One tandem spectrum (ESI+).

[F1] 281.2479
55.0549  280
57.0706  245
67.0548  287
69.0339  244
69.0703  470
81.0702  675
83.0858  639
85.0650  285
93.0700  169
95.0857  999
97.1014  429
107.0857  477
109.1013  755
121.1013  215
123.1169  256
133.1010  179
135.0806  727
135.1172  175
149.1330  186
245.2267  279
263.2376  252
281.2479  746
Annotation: Ion formula C18H33O2+; adduct and structure open. (p = 0.99). It comes off at 10.7 min.
Assigned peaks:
- m/z 55.0549 C4H7+
- m/z 57.0706 C4H9+
- m/z 67.0548 C5H7+
- m/z 69.0339 C4H5O+
- m/z 69.0703 C5H9+
- m/z 81.0702 C6H9+
- m/z 83.0858 C6H11+
- m/z 85.0650 C5H9O+
- m/z 93.0700 C7H9+
- m/z 95.0857 C7H11+
- m/z 97.1014 C7H13+
- m/z 107.0857 C8H11+
- m/z 109.1013 C8H13+
- m/z 123.1169 C9H15+
- m/z 133.1010 C10H13+
- m/z 135.0806 C9H11O+
- m/z 135.1172 C10H15+
- m/z 149.1330 C11H17+
- m/z 245.2267 C18H29+
- m/z 263.2376 C18H31O+
- m/z 281.2479 C18H33O2+ precursor

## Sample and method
Acquired on: Q Exactive
Run details: material: Lettuce; extract: methanol-water 1:1; method: reverse phase C18, positive ESI, Q Exactive
Project: Burger ingredients common human diet
Keywords: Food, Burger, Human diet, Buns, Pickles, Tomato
